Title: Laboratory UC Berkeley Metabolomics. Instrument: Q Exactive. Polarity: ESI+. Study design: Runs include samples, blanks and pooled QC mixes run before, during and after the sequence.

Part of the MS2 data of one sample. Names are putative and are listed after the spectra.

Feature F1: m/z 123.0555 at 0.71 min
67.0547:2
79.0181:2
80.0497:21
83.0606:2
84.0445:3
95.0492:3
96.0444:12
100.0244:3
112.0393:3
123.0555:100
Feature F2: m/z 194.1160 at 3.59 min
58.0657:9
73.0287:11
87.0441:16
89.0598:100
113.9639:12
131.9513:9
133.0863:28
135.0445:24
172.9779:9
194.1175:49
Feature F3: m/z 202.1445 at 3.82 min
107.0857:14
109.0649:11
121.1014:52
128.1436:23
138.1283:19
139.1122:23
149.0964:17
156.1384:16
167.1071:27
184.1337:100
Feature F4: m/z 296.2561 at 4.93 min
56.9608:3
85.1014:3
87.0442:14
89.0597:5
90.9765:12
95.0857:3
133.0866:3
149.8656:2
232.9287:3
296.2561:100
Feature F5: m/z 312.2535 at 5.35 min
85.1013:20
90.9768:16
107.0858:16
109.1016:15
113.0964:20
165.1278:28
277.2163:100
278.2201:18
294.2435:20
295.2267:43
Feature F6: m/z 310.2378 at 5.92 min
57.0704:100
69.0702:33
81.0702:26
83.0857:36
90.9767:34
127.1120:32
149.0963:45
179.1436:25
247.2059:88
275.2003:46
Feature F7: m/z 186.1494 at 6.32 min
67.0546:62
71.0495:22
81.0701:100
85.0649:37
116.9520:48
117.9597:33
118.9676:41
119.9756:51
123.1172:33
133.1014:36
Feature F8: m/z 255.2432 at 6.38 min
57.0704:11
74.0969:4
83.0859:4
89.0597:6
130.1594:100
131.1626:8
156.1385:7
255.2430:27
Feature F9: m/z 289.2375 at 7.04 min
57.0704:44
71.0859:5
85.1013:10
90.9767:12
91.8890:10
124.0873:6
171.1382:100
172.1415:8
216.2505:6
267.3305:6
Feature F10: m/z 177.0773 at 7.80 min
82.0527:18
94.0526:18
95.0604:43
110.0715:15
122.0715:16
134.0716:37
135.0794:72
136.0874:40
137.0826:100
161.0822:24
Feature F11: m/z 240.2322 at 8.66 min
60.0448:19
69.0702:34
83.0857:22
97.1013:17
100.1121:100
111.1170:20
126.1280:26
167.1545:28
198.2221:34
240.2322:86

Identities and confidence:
F1 (123.0555): [M+H]+ of C6H6N2O: Nicotinamide, NC(=O)c1cccnc1. Class: Pyridines and derivatives.
Structure candidates for C6H6N2O [M+H]+, most likely first: Nicotinamide, NC(=O)c1cccnc1 0.90; other 0.10
Peaks: 123.0555 precursor; 96.0444 C5H6NO+; 84.0445 C4H6NO+; 80.0497 C5H6N+; 79.0181 C5H3O+; 67.0547 C5H7+
F2 (194.1160): Ion formula C9H17NNaO2+; adduct and structure open. This ion alone may not settle the call.
Peaks: 194.1175 precursor; 87.0441 C4H7O2+; 73.0287 C3H5O2+; 58.0657 C3H8N+
F3 (202.1445): Ion formula C10H20NO3+; adduct and structure open.
Peaks: 184.1337 C10H18NO2+; 167.1071 C10H15O2+; 156.1384 C9H18NO+; 149.0964 C10H13O+; 139.1122 C9H15O+; 138.1283 C9H16N+; 128.1436 C8H18N+; 121.1014 C9H13+; 109.0649 C7H9O+; 107.0857 C8H11+
F4 (296.2561): Ion formula C16H35NNaO2+; adduct and structure open. This ion alone may not settle the call. Confidence 0.90.
Peaks: 296.2561 precursor; 95.0857 C7H11+; 87.0442 C4H7O2+; 85.1014 C6H13+
F5 (312.2535): Ion formula C18H34NO3+; adduct and structure open. Confidence 1.00.
Peaks: 295.2267 C18H31O3+; 294.2435 C18H32NO2+; 277.2163 C18H29O2+; 165.1278 C11H17O+; 113.0964 C7H13O+; 109.1016 C8H13+; 107.0858 C8H11+; 85.1013 C6H13+
F6 (310.2378): Ion formula C18H32NO3+; adduct and structure open. Confidence 0.96.
Peaks: 275.2003 C18H27O2+; 247.2059 C17H27O+; 179.1436 C12H19O+; 149.0963 C10H13O+; 127.1120 C8H15O+; 83.0857 C6H11+; 81.0702 C6H9+; 69.0702 C5H9+; 57.0704 C4H9+
F7 (186.1494): Ion formula C10H20NO2+; adduct and structure open.
Peaks: 133.1014 C10H13+; 123.1172 C9H15+; 85.0649 C5H9O+; 81.0701 C6H9+; 71.0495 C4H7O+; 67.0546 C5H7+
F8 (255.2432): Likely formula C15H30N2O ([M+H]+, ion C15H31N2O+). Class: Organic carbonic acids and derivatives. Confidence 0.95.
Structure candidates for C15H30N2O [M+H]+, most likely first: 1,1-dibutyl-3-cyclohexylurea, CCCCN(CCCC)C(=O)NC1CCCCC1 0.32; 3-cyclohexyl-1,1-bis(2-methylpropyl)urea, CC(C)CN(CC(C)C)C(=O)NC1CCCCC1 0.17; other 0.51
Peaks: 255.2430 precursor; 156.1385 C9H18NO+; 130.1594 C8H20N+; 83.0859 C6H11+; 74.0969 C4H12N+; 57.0704 C4H9+
F9 (289.2375): Likely formula C16H32O4 ([M+H]+, ion C16H33O4+). Class: Fatty Acyls. Confidence 0.94.
Structure candidates for C16H32O4 [M+H]+, most likely first: 2-(2-butoxyethoxy)ethyl 2-ethylhexanoate, CCCCOCCOCCOC(=O)C(CC)CCCC 0.51; other 0.49
Peaks: 171.1382 C10H19O2+; 85.1013 C6H13+; 71.0859 C5H11+; 57.0704 C4H9+
F10 (177.0773): Tentative composition C8H9N4O+.
Peaks: 135.0794 C7H9N3+•; 134.0716 C7H8N3+; 122.0715 C6H8N3+; 110.0715 C5H8N3+; 95.0604 C5H7N2+; 94.0526 C5H6N2+•
F11 (240.2322): Ion formula C15H30NO+; adduct and structure open. Confidence 1.00.
Peaks: 240.2322 precursor; 198.2221 C13H28N+; 126.1280 C8H16N+; 111.1170 C8H15+; 100.1121 C6H14N+; 97.1013 C7H13+; 83.0857 C6H11+; 69.0702 C5H9+; 60.0448 C2H6NO+
